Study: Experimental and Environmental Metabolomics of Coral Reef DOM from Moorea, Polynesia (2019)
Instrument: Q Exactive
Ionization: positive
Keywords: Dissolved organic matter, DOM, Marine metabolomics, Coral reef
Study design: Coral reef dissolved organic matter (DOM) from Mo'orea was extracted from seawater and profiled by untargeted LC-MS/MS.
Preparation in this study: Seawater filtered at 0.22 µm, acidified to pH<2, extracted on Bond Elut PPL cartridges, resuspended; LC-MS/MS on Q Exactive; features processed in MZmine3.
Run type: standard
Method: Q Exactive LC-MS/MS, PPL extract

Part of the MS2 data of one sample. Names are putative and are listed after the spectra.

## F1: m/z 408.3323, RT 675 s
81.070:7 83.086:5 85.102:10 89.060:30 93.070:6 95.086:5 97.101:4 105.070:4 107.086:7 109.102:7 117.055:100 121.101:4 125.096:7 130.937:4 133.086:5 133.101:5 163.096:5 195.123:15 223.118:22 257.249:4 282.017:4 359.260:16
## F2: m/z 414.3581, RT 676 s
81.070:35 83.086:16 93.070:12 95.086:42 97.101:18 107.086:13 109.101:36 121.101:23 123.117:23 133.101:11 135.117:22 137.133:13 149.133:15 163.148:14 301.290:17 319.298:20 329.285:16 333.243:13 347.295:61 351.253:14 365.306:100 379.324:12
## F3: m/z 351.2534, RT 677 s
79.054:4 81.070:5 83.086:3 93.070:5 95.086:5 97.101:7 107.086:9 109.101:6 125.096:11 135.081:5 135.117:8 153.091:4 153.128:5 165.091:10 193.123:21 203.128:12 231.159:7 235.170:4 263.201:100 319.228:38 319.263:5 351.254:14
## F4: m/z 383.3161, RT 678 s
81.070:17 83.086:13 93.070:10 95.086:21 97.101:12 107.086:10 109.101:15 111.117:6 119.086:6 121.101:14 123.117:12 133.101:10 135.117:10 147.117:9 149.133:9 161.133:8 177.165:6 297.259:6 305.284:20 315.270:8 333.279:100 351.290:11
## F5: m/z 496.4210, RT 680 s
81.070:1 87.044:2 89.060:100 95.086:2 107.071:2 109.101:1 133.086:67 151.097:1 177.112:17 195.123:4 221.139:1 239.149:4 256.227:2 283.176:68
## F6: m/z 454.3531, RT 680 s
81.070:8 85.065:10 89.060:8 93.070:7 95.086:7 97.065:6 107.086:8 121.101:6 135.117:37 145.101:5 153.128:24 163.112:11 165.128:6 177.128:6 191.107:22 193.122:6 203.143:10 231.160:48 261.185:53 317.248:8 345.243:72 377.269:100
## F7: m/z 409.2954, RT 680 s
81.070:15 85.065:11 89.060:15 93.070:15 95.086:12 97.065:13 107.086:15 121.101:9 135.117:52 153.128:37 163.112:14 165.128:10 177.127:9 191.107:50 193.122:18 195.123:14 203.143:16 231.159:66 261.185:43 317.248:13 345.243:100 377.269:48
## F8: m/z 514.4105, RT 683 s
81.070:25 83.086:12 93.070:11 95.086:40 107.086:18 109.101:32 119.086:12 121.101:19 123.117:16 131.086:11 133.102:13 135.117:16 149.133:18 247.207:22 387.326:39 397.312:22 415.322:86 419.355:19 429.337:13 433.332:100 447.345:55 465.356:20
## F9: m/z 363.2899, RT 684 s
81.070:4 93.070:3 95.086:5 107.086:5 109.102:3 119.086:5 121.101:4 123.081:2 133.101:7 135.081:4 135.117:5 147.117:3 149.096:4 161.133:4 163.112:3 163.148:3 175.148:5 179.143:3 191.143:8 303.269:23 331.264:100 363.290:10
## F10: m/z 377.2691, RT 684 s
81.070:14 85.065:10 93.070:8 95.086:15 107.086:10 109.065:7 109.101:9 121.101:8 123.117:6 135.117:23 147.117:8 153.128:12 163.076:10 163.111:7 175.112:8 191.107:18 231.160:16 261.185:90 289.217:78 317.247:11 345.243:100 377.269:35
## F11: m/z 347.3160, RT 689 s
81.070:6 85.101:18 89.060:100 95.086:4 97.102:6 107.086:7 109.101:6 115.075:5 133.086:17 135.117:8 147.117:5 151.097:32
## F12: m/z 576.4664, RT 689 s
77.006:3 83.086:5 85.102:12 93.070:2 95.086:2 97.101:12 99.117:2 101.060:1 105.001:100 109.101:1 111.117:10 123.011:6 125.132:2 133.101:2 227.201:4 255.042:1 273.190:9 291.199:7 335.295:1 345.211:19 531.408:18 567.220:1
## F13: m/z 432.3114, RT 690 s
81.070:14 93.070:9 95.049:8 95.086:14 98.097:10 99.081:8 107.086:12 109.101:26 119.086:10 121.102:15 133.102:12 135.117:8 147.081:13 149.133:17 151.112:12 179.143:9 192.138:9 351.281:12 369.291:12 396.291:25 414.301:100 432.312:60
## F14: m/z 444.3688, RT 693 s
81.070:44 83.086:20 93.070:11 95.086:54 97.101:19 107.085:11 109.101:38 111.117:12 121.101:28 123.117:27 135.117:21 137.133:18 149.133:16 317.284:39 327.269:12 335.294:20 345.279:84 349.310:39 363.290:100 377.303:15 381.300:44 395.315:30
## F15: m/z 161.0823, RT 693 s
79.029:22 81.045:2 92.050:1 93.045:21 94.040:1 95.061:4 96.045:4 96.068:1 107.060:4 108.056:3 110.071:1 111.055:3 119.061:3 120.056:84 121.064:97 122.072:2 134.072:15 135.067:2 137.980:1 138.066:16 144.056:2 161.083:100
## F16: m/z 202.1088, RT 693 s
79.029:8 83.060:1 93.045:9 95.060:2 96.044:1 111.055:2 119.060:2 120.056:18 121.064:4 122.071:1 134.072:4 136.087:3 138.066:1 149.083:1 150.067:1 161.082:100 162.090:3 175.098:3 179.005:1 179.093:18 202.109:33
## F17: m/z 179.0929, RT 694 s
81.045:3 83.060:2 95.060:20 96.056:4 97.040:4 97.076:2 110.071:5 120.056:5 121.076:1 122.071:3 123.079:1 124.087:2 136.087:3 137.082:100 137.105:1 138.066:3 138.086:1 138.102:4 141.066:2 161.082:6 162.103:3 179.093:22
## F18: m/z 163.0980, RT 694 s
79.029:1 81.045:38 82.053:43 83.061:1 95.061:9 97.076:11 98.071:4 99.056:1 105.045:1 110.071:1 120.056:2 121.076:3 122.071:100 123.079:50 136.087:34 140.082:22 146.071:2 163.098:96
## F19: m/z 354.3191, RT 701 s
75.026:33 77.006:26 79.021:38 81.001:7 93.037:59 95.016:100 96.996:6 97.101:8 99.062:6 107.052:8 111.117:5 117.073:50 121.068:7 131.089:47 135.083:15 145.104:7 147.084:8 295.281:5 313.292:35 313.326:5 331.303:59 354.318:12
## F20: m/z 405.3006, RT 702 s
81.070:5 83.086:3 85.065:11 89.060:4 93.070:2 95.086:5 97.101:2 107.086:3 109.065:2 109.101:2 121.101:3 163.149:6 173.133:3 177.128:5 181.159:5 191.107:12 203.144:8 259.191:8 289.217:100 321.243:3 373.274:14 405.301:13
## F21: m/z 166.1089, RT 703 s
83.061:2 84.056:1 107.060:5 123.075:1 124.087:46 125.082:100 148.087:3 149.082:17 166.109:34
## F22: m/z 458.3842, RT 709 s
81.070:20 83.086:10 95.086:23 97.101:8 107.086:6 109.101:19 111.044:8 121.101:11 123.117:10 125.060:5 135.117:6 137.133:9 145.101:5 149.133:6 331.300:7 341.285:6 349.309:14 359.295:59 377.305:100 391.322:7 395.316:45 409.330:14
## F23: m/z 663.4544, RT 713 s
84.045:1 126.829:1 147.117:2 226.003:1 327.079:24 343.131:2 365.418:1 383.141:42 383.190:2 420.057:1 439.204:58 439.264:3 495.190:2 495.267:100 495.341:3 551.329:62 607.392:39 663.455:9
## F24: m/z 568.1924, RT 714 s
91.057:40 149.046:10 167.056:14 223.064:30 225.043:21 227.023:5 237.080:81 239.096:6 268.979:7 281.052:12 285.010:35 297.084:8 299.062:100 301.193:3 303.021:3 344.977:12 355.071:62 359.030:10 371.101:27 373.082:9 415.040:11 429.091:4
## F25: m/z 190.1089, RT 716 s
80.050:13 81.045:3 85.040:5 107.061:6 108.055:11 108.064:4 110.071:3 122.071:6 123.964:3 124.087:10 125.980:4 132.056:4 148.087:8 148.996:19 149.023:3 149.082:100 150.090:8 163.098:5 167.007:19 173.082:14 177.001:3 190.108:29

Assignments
F1 (408.3323): Ion C21H46NO6+, likely [M+NH4]+ of C21H42O6; structure open. Class: Carboxylic acids and derivatives. Estimated probability 0.96.
Possible structures for C21H42O6 [M+NH4]+ (probability): methyl 2-[2-[2-(2-dodecoxyethoxy)ethoxy]ethoxy]acetate, CCCCCCCCCCCCOCCOCCOCCOCC(=O)OC: 46%; 2-[2-[2-(2-dodecoxyethoxy)ethoxy]ethoxy]ethyl formate, CCCCCCCCCCCCOCCOCCOCCOCCOC=O: 5%; not listed: 49%
Peaks: 81.070: C6H9+; 83.086: C6H11+; 85.102: C6H13+; 93.070: C7H9+; 95.086: C7H11+; 105.070: C8H9+; 107.086: C8H11+; 109.102: C8H13+; 117.055: C5H9O3+; 125.096: C8H13O+; 133.101: C10H13+; 163.096: C7H15O4+; 195.123: C8H19O5+; 223.118: C9H19O6+ (loss of C12H27N)
F2 (414.3581): Ion C24H48NO4+, likely [M+NH4]+ of C24H44O4; structure open.
Peaks: 81.070: C6H9+; 83.086: C6H11+; 93.070: C7H9+; 95.086: C7H11+; 97.101: C7H13+; 107.086: C8H11+; 109.101: C8H13+; 121.101: C9H13+; 123.117: C9H15+; 133.101: C10H13+; 135.117: C10H15+; 137.133: C10H17+; 149.133: C11H17+; 163.148: C12H19+; 301.290: C22H37+ (loss of C2H11NO4); 329.285: C23H37O+ (loss of CH11NO3); 347.295: C23H39O2+ (loss of CH9NO2); 365.306: C23H41O3+ (loss of CH7NO)
F3 (351.2534): Ion C21H35O4+, likely [M+H]+ of C21H34O4; structure open. Estimated probability 0.89.
Peaks: 81.070: C6H9+; 93.070: C7H9+; 95.086: C7H11+; 97.101: C7H13+; 107.086: C8H11+; 109.101: C8H13+; 125.096: C8H13O+; 135.081: C9H11O+; 135.117: C10H15+; 153.091: C9H13O2+ (loss of C12H22O2); 153.128: C10H17O+ (loss of C11H18O3); 165.091: C10H13O2+ (loss of C11H22O2); 193.123: C12H17O2+ (loss of C9H18O2); 203.128: C10H19O4+ (loss of C11H16); 231.159: C12H23O4+ (loss of C9H12); 263.201: C17H27O2+ (loss of C4H8O2); 319.228: C20H31O3+ (loss of CH4O); 351.254: C21H35O4+ (precursor)
F4 (383.3161): Ion C23H43O4+, likely [M+H]+ of C23H42O4; structure open. Estimated probability 0.79.
Peaks: 81.070: C6H9+; 83.086: C6H11+; 93.070: C7H9+; 95.086: C7H11+; 97.101: C7H13+; 107.086: C8H11+; 109.101: C8H13+; 111.117: C8H15+; 119.086: C9H11+; 121.101: C9H13+; 123.117: C9H15+; 133.101: C10H13+; 135.117: C10H15+; 147.117: C11H15+; 149.133: C11H17+; 161.133: C12H17+; 177.165: C13H21+; 305.284: C21H37O+ (loss of C2H6O3); 333.279: C22H37O2+ (loss of CH6O2); 351.290: C22H39O3+ (loss of CH4O)
F5 (496.4210): Ion C26H58NO7+, likely [M+NH4]+ of C26H54O7; structure open. Class: Organooxygen compounds. Estimated probability 0.92.
Possible structures for C26H54O7 [M+NH4]+ (probability): 3,6,9,12,15,18-Hexaoxadotriacontan-1-ol, CCCCCCCCCCCCCCOCCOCCOCCOCCOCCOCCO: 30%; CCCCCCCCCCCCC(C)OCCOCCOCCOCCOCCOCCO (in silico): 7%; not listed: 63%
Peaks: 195.123: C8H19O5+; 239.149: C10H23O6+; 283.176: C12H27O7+
F6 (454.3531): Composition C26H48NO5+; not identified further. Another ion of the same compound would help confirm this. Estimated probability 0.90.
Peaks: 81.070: C6H9+; 85.065: C5H9O+; 93.070: C7H9+; 95.086: C7H11+; 97.065: C6H9O+; 107.086: C8H11+; 121.101: C9H13+; 135.117: C10H15+; 145.101: C11H13+; 153.128: C10H17O+; 163.112: C11H15O+; 165.128: C11H17O+; 177.128: C12H17O+; 191.107: C12H15O2+; 193.122: C12H17O2+; 203.143: C14H19O+; 231.160: C12H23O4+; 377.269: C23H37O4+ (loss of C3H11NO)
F7 (409.2954): Composition C24H41O5+; not identified further.
Peaks: 81.070: C6H9+; 85.065: C5H9O+; 93.070: C7H9+; 95.086: C7H11+; 97.065: C6H9O+; 107.086: C8H11+; 121.101: C9H13+; 135.117: C10H15+; 153.128: C10H17O+; 163.112: C11H15O+; 165.128: C11H17O+; 177.127: C12H17O+; 191.107: C12H15O2+; 193.122: C12H17O2+; 195.123: C8H19O5+; 203.143: C14H19O+; 231.159: C12H23O4+ (loss of C12H18O); 261.185: C17H25O2+ (loss of C7H16O3); 317.248: C21H33O2+ (loss of C3H8O3); 345.243: C22H33O3+ (loss of C2H8O2); 377.269: C23H37O4+ (loss of CH4O)
F8 (514.4105): Ion C29H56NO6+, likely [M+NH4]+ of C29H52O6; structure open. Estimated probability 0.98.
Peaks: 81.070: C6H9+; 83.086: C6H11+; 93.070: C7H9+; 95.086: C7H11+; 107.086: C8H11+; 109.101: C8H13+; 119.086: C9H11+; 121.101: C9H13+; 123.117: C9H15+; 131.086: C10H11+; 133.102: C10H13+; 135.117: C10H15+; 149.133: C11H17+; 387.326: C26H43O2+ (loss of C3H13NO4); 415.322: C27H43O3+ (loss of C2H13NO3); 429.337: C28H45O3+ (loss of CH11NO3); 433.332: C27H45O4+ (loss of C2H11NO2)
F9 (363.2899): Composition C23H39O3+; not identified further.
Peaks: 95.086: C7H11+; 107.086: C8H11+; 119.086: C9H11+; 121.101: C9H13+; 133.101: C10H13+; 135.117: C10H15+; 175.148: C13H19+ (loss of C10H20O3); 191.143: C13H19O+ (loss of C10H20O2); 303.269: C21H35O+ (loss of C2H4O2); 331.264: C22H35O2+ (loss of CH4O); 363.290: C23H39O3+ (precursor)
F10 (377.2691): Composition C23H37O4+; not identified further. Estimated probability 0.99.
Peaks: 81.070: C6H9+; 85.065: C5H9O+; 93.070: C7H9+; 95.086: C7H11+; 107.086: C8H11+; 109.065: C7H9O+; 109.101: C8H13+; 121.101: C9H13+; 123.117: C9H15+; 135.117: C10H15+; 147.117: C11H15+; 153.128: C10H17O+; 163.076: C10H11O2+; 163.111: C11H15O+; 175.112: C12H15O+; 191.107: C12H15O2+ (loss of C11H22O2); 231.160: C12H23O4+ (loss of C11H14); 261.185: C17H25O2+ (loss of C6H12O2); 289.217: C19H29O2+ (loss of C4H8O2); 345.243: C22H33O3+ (loss of CH4O); 377.269: C23H37O4+ (precursor)
F11 (347.3160): Composition C20H43O4+; not identified further.
Peaks: 81.070: C6H9+; 85.101: C6H13+; 95.086: C7H11+; 97.102: C7H13+; 107.086: C8H11+; 109.101: C8H13+; 115.075: C6H11O2+; 135.117: C10H15+; 147.117: C11H15+; 151.097: C6H15O4+ (loss of C14H28)
F12 (576.4664): Ion C32H66NO5S+, likely [M+NH4]+ of C32H62O5S; structure open. Estimated probability 0.94.
Peaks: 83.086: C6H11+; 85.102: C6H13+; 97.101: C7H13+; 105.001: C3H5O2S+; 111.117: C8H15+; 123.011: C3H7O3S+; 291.199: C15H31O3S+; 531.408: C30H59O5S+ (loss of C2H7N)
F13 (432.3114): Composition C26H42NO4+; not identified further.
Peaks: 81.070: C6H9+; 93.070: C7H9+; 95.049: C6H7O+; 95.086: C7H11+; 98.097: C6H12N+; 99.081: C6H11O+; 107.086: C8H11+; 109.101: C8H13+; 119.086: C9H11+; 121.102: C9H13+; 133.102: C10H13+; 135.117: C10H15+; 147.081: C10H11O+; 149.133: C11H17+; 151.112: C10H15O+; 179.143: C12H19O+; 192.138: C12H18NO+; 396.291: C26H38NO2+ (loss of 2 H2O); 414.301: C26H40NO3+ (loss of H2O); 432.312: C26H42NO4+ (precursor)
F14 (444.3688): Ion C25H50NO5+, likely [M+NH4]+ of C25H46O5; structure open. Estimated probability 0.99.
Peaks: 81.070: C6H9+; 83.086: C6H11+; 93.070: C7H9+; 95.086: C7H11+; 97.101: C7H13+; 107.085: C8H11+; 109.101: C8H13+; 111.117: C8H15+; 121.101: C9H13+; 123.117: C9H15+; 135.117: C10H15+; 137.133: C10H17+; 149.133: C11H17+; 317.284: C22H37O+ (loss of C3H13NO4); 327.269: C23H35O+ (loss of C2H15NO4); 335.294: C22H39O2+ (loss of C3H11NO3); 345.279: C23H37O2+ (loss of C2H13NO3); 349.310: C23H41O2+ (loss of C2H9NO3); 363.290: C23H39O3+ (loss of C2H11NO2); 381.300: C23H41O4+ (loss of C2H9NO); 395.315: C24H43O4+ (loss of CH7NO)
F15 (161.0823): Composition C8H9N4+; not identified further. Estimated probability 1.00.
Peaks: 79.029: C4H3N2+ (loss of C4H6N2); 93.045: C5H5N2+ (loss of C3H4N2); 95.061: C5H7N2+ (loss of C3H2N2); 107.060: C6H7N2+ (loss of C2H2N2); 120.056: C6H6N3+ (loss of C2H3N); 121.064: C6H7N3+•; 134.072: C7H8N3+ (loss of HCN); 161.083: C8H9N4+ (precursor)
F16 (202.1088): Composition C10H12N5+; not identified further. Estimated probability 0.99.
Peaks: 79.029: C4H3N2+ (loss of C6H9N3); 93.045: C5H5N2+ (loss of C5H7N3); 120.056: C6H6N3+ (loss of C4H6N2); 134.072: C7H8N3+ (loss of C3H4N2); 161.082: C8H9N4+ (loss of C2H3N); 202.109: C10H12N5+ (precursor)
F17 (179.0929): Composition C8H11N4O+; not identified further. Estimated probability 1.00.
Peaks: 95.060: C5H7N2+ (loss of C3H4N2O); 96.056: C4H6N3+ (loss of C4H5NO); 97.040: C4H5N2O+ (loss of C4H6N2); 110.071: C5H8N3+ (loss of C3H3NO); 120.056: C6H6N3+ (loss of C2H5NO); 137.082: C6H9N4+ (loss of C2H2O); 161.082: C8H9N4+ (loss of H2O); 179.093: C8H11N4O+ (precursor)
F18 (163.0980): Composition C8H11N4+; not identified further.
Peaks: 81.045: C4H5N2+ (loss of C4H6N2); 95.061: C5H7N2+ (loss of C3H4N2); 97.076: C5H9N2+ (loss of C3H2N2); 122.071: C6H8N3+ (loss of C2H3N); 123.079: C6H9N3+•; 136.087: C7H10N3+ (loss of HCN); 163.098: C8H11N4+ (precursor)
F19 (354.3191): Unknown.
F20 (405.3006): Composition C25H41O4+; not identified further.
Peaks: 81.070: C6H9+; 85.065: C5H9O+; 95.086: C7H11+; 163.149: C12H19+; 177.128: C12H17O+; 181.159: C12H21O+; 191.107: C12H15O2+; 203.144: C14H19O+; 259.191: C14H27O4+ (loss of C11H14); 289.217: C19H29O2+ (loss of C6H12O2); 373.274: C24H37O3+ (loss of CH4O); 405.301: C25H41O4+ (precursor)
F21 (166.1089): Composition C7H12N5+; not identified further. Estimated probability 1.00.
Peaks: 107.060: C6H7N2+ (loss of CH5N3); 124.087: C6H10N3+ (loss of CH2N2); 125.082: C5H9N4+ (loss of C2H3N); 149.082: C7H9N4+ (loss of NH3); 166.109: C7H12N5+ (precursor)
F22 (458.3842): Ion C26H52NO5+, likely [M+NH4]+ of C26H48O5; structure open. Estimated probability 0.97.
Peaks: 81.070: C6H9+; 83.086: C6H11+; 95.086: C7H11+; 97.101: C7H13+; 107.086: C8H11+; 109.101: C8H13+; 111.044: C6H7O2+; 121.101: C9H13+; 123.117: C9H15+; 125.060: C7H9O2+; 135.117: C10H15+; 137.133: C10H17+; 145.101: C11H13+; 149.133: C11H17+; 331.300: C23H39O+ (loss of C3H13NO4); 359.295: C24H39O2+ (loss of C2H13NO3); 377.305: C24H41O3+ (loss of C2H11NO2); 391.322: C25H43O3+ (loss of CH9NO2); 395.316: C24H43O4+ (loss of C2H9NO)
F23 (663.4544): C42H63O4P, seen as [M+H]+. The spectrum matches Tris(2,4-di-tert-butylphenyl)phosphate, CC(C)(C)c1ccc(OP(=O)(Oc2ccc(C(C)(C)C)cc2C(C)(C)C)Oc2ccc(C(C)(C)C)cc2C(C)(C)C)c(C(C)(C)C)c1 (MSI level 2).
Peaks: 383.141: C22H24O4P+; 439.204: C26H32O4P+; 495.267: C30H40O4P+ (loss of C12H24); 551.329: C34H48O4P+ (loss of C8H16); 607.392: C38H56O4P+ (loss of C4H8); 663.455: C42H64O4P+ (precursor)
F24 (568.1924): Not annotated.
F25 (190.1089): Composition C9H12N5+; not identified further. Estimated probability 0.99.
Peaks: 80.050: C5H6N+ (loss of C4H6N4); 107.061: C6H7N2+ (loss of C3H5N3); 108.055: C5H6N3+ (loss of C4H6N2); 122.071: C6H8N3+ (loss of C3H4N2); 124.087: C6H10N3+ (loss of C3H2N2); 132.056: C7H6N3+ (loss of C2H6N2); 148.087: C8H10N3+ (loss of CH2N2); 149.082: C7H9N4+ (loss of C2H3N); 163.098: C8H11N4+ (loss of HCN); 173.082: C9H9N4+ (loss of NH3); 190.108: C9H12N5+ (precursor)
